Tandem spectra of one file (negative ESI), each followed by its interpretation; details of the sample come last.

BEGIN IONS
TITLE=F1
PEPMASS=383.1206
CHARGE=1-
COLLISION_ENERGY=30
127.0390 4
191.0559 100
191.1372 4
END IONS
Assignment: Fragment formulas: 191.0559 C7H11O6-, 127.0390 C6H7O3-. The ion is C14H23O12-. RT = 0.8 min

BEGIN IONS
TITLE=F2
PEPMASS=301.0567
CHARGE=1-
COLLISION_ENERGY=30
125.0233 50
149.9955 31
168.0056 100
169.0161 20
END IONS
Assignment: Likely formula C12H14O9 ([M-H]-, ion C12H13O9-). RT = 1.0 min

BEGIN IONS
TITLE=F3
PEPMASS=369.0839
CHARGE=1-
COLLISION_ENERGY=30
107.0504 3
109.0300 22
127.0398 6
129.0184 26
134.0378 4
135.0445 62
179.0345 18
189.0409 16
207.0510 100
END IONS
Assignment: Main product ions: 207.0510 C7H11O7-, 135.0445 C8H7O2-. Level 3: related to the [M-H]- ion of Chlorogenic Acid, O=C(C=Cc1ccc(O)c(O)c1)OC1CC(O)(C(=O)O)CC(O)C1O, with +O (+15.9949 Da). That gives C16H18O10 ([M-H]-). Likely change: an extra oxygen (hydroxylated or oxidized form). The scaffold is a hypothesis. RT = 1.3 min

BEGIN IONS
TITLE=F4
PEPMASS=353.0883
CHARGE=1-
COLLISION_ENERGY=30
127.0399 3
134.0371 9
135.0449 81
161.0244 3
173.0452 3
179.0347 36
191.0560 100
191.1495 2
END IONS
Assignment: Main product ions: 191.0560 C7H11O6-, 179.0347 C9H7O4-, 161.0244 C9H5O3-, 135.0449 C8H7O2-. C16H18O9, seen as [M-H]-. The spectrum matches Chlorogenic Acid, O=C(C=Cc1ccc(O)c(O)c1)OC1CC(O)(C(=O)O)CC(O)C1O (MSI level 2). No standard was run, so an isomer is possible. RT = 1.6 min

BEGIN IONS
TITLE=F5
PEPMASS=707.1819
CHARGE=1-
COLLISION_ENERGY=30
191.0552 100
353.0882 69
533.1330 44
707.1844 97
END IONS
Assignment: Fragments: 353.0882 C16H17O9-, 191.0552 C7H11O6-. The ion is C32H35O18-. RT = 1.7 min

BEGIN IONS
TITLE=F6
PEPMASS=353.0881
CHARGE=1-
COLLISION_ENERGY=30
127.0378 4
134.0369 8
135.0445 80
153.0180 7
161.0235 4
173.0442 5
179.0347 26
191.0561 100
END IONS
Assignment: The precursor loses C9H6O3 (a caffeoyl unit) to 191.0561. Characteristic ions: 191.0561 quinate. Putatively Chlorogenic Acid (C16H18O9, [M-H]-): c1cc(O)c(O)cc1C=CC(=O)OC1CC(O)(C(=O)O)CC(O)C1O Ambiguous: Cryptochlorogenic acid (O=C(C=Cc1ccc(O)c(O)c1)OC1C(O)CC(O)(C(=O)O)CC1O) fits too. RT = 1.7 min

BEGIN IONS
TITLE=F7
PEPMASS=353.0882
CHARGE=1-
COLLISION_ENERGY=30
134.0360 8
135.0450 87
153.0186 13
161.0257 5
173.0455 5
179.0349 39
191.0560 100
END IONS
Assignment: The precursor loses C9H6O3 (a caffeoyl unit) to 191.0560. Characteristic ions: 191.0560 quinate, 179.0349 caffeate. Level 2: Chlorogenic Acid | C16H18O9 | [M-H]- | O=C(C=Cc1ccc(O)c(O)c1)OC1CC(O)(C(=O)O)CC(O)C1O Could also be Cryptochlorogenic acid (O=C(C=Cc1ccc(O)c(O)c1)OC1C(O)CC(O)(C(=O)O)CC1O). RT = 1.8 min

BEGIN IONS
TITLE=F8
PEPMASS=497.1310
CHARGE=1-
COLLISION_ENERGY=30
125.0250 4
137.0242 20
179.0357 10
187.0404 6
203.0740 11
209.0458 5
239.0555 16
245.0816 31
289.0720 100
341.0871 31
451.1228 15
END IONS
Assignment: Assigned ions: 341.0871 C15H17O9-, 289.0720 C15H13O6-, 245.0816 C14H13O4-. The ion is C22H25O13-. Likely class: Flavonoids. RT = 1.8 min

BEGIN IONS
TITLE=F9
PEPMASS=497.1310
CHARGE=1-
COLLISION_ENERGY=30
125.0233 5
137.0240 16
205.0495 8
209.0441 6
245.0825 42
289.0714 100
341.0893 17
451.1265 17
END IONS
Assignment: Fragments: 289.0714 C15H13O6-, 245.0825 C14H13O4-, 137.0240 C7H5O3-. The ion is C22H25O13-. RT = 2.0 min

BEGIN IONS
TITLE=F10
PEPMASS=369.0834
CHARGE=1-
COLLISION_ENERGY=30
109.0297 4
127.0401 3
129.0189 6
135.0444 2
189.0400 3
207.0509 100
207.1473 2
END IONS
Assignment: Peaks explained: 207.0509 C7H11O7-, 129.0189 C5H5O4-, 109.0297 C6H5O2-. Likely formula C16H18O10 ([M-H]-, ion C16H17O10-). RT = 2.2 min.
Structure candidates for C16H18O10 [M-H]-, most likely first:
O=C(C=Cc1ccc(O)c(O)c1)OC1CC(O)(C(=O)O)C(O)C(O)C1O, p=0.13
O=C(C=Cc1ccc(O)c(O)c1)OC1C(O)C(O)CC(O)(C(=O)O)C1O (in silico), p=0.06
other, p=0.81

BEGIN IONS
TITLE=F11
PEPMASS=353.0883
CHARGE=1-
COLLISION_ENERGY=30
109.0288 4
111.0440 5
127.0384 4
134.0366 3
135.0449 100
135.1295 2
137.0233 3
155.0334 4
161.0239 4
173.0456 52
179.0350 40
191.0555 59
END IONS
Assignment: Peaks explained: 191.0555 C7H11O6-, 179.0350 C9H7O4-, 173.0456 C7H9O5-, 135.0449 C8H7O2-, 111.0440 C6H7O2-. The ion is C16H17O9-. RT = 2.2 min

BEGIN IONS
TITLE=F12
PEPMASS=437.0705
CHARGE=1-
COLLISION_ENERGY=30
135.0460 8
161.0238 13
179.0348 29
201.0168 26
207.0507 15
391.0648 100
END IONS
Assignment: The ion is C17H18NaO12-. This ion alone may not settle the call. RT = 2.4 min

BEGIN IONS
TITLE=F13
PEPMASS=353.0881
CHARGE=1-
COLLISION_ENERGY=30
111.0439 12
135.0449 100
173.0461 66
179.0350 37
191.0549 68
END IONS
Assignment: Main product ions: 191.0549 C7H11O6-, 179.0350 C9H7O4-, 173.0461 C7H9O5-, 135.0449 C8H7O2-. The ion is C16H17O9-. Likely class: Cinnamic acids and derivatives. RT = 2.4 min

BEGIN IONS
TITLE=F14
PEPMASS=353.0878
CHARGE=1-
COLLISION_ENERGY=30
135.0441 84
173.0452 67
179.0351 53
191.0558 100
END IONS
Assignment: Main product ions: 191.0558 C7H11O6-, 179.0351 C9H7O4-, 173.0452 C7H9O5-, 135.0441 C8H7O2-. The ion is C16H17O9-. Likely class: Cinnamic acids and derivatives. RT = 2.4 min

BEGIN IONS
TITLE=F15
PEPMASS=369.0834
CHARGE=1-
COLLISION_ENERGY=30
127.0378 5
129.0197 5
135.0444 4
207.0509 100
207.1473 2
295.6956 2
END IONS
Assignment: Fragments: 207.0509 C7H11O7-, 129.0197 C5H5O4-. Likely formula C16H18O10 ([M-H]-, ion C16H17O10-). RT = 2.5 min.
Structure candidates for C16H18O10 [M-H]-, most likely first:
O=C(C=Cc1ccc(O)c(O)c1)OC1CC(O)(C(=O)O)C(O)C(O)C1O, p=0.13
O=C(C=Cc1ccc(O)c(O)c1)OC1C(O)C(O)CC(O)(C(=O)O)C1O (in silico), p=0.06
other, p=0.81

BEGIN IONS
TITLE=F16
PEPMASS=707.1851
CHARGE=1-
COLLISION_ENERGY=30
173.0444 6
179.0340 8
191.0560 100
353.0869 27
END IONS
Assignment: Fragment formulas: 353.0869 C16H17O9-, 191.0560 C7H11O6-, 179.0340 C9H7O4-. The ion is C32H35O18-. RT = 2.9 min.
Structure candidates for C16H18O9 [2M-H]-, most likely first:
Chlorogenic Acid, O=C(C=Cc1ccc(O)c(O)c1)OC1CC(O)(C(=O)O)CC(O)C1O, p=0.30
1-Caffeoylquinic acid, O=C(C=Cc1ccc(O)c(O)c1)OC1(C(=O)O)CC(O)C(O)C(O)C1, p=0.27
Cryptochlorogenic acid, O=C(C=Cc1ccc(O)c(O)c1)OC1C(O)CC(O)(C(=O)O)CC1O, p=0.10
O=C(C=Cc1ccc(O)c(O)c1)OC1CC(O)CC(O)(C(=O)O)C1O, p=0.04
other, p=0.29

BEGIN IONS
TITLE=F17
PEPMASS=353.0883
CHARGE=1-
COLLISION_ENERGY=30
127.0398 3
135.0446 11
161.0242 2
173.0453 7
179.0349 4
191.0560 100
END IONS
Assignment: The precursor loses C9H6O3 (a caffeoyl unit) to 191.0560. Characteristic ions: 191.0560 quinate. Putatively Chlorogenic Acid (C16H18O9, [M-H]-): O=C(C=Cc1ccc(O)c(O)c1)OC1CC(O)(C(=O)O)CC(O)C1O The spectrum does not separate it from 1-Caffeoylquinic acid (O=C(C=Cc1ccc(O)c(O)c1)OC1(C(=O)O)CC(O)C(O)C(O)C1). RT = 3.0 min

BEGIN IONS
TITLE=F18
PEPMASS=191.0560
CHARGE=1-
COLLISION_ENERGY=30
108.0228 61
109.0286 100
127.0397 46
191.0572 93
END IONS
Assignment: Main product ions: 127.0397 C6H7O3-, 109.0286 C6H5O2-. The ion is C7H11O6-. RT = 3.1 min.
Structure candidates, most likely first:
Conduritol, OC1C=CC(O)C(O)C1O as [M+HCOO]-, p=0.30
Quinic acid, O=C(O)C1(O)CC(O)C(O)C(O)C1 as [M-H]-, p=0.26
4-hydroxymethylcyclopent-4-ene-1,2,3-triol, OCC1=CC(O)C(O)C1O as [M+HCOO]-, p=0.05
7-oxabicyclo[4.1.0]heptane-2,3,5-triol, OC1CC(O)C2OC2C1O as [M+HCOO]-, p=0.03
3,4,5-trihydroxycyclohexan-1-one, O=C1CC(O)C(O)C(O)C1 as [M+HCOO]- (in silico), p=0.03
other, p=0.33

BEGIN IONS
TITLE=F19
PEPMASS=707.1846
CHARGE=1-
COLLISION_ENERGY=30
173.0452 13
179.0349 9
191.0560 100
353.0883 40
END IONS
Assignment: Fragment formulas: 353.0883 C16H17O9-, 191.0560 C7H11O6-. The ion is C32H35O18-. RT = 3.1 min

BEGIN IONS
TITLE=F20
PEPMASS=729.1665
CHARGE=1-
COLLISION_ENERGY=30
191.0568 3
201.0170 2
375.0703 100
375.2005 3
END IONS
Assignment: The ion is C32H34NaO18-. This ion alone may not settle the call. RT = 3.1 min

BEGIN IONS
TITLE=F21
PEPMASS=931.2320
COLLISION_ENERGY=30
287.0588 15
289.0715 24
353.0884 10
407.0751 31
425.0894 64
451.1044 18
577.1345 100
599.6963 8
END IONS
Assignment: Not annotated. RT = 3.2 min

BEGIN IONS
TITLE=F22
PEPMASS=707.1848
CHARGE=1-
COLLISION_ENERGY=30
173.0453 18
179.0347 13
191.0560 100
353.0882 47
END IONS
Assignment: Assigned ions: 353.0882 C16H17O9-, 191.0560 C7H11O6-, 173.0453 C7H9O5-. The ion is C32H35O18-. RT = 3.2 min

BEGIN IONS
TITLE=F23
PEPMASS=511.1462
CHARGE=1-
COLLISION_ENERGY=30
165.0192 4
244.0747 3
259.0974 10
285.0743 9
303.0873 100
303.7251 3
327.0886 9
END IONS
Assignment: Fragment formulas: 303.0873 C16H15O6-, 259.0974 C15H15O4-. The ion is C23H27O13-. Likely class: Flavonoids. RT = 3.3 min

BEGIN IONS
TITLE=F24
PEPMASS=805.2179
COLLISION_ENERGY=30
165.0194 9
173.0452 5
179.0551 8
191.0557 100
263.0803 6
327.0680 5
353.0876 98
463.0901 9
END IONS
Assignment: No annotation. RT = 3.3 min

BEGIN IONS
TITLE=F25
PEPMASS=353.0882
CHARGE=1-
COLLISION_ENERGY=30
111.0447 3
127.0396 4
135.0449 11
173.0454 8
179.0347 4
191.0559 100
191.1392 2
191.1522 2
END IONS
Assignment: The precursor loses C9H6O3 (a caffeoyl unit) to 191.0559. Marker ions: 191.0559 quinate. Neutral formula C16H18O9 ([M-H]-); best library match Chlorogenic Acid, SMILES O=C(C=Cc1ccc(O)c(O)c1)OC1CC(O)(C(=O)O)CC(O)C1O. Isomers are not excluded. May be an in-source fragment of F24. RT = 3.4 min

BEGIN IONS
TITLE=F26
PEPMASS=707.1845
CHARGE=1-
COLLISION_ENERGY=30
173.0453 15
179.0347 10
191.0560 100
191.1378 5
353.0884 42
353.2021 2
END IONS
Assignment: Peaks explained: 353.0884 C16H17O9-, 191.0560 C7H11O6-. The ion is C32H35O18-. RT = 3.4 min

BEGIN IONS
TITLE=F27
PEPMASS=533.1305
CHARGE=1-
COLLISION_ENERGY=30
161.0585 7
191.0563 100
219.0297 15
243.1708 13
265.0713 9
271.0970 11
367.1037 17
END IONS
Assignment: Fragments: 367.1037 C17H19O9-, 219.0297 C11H7O5-, 191.0563 C7H11O6-. The ion is C25H25O13-. RT = 3.4 min

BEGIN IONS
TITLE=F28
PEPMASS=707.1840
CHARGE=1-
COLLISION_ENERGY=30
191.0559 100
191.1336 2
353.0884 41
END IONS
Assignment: Main product ions: 353.0884 C16H17O9-, 191.0559 C7H11O6-. The ion is C32H35O18-. RT = 3.6 min

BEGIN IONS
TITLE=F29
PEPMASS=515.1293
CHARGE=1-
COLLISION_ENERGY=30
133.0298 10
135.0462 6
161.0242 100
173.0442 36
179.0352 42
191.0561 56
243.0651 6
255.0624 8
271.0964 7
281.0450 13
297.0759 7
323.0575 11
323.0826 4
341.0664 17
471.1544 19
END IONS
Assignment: Ion C17H25F2N4O10S-; neutral C17H26F2N4O10S, RDBE 6; structure open. RT = 3.7 min

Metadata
Organism or sample type: Ipomoea batatas
Mass spectrometer: Shimadzu LCMS-9030
Preparation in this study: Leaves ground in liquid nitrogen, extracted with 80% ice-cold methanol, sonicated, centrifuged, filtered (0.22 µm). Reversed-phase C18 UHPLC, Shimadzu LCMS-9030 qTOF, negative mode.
Strain: Bellevue
Material: leaves
Method: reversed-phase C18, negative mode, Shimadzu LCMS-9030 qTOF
Extract: 80% methanol
Title: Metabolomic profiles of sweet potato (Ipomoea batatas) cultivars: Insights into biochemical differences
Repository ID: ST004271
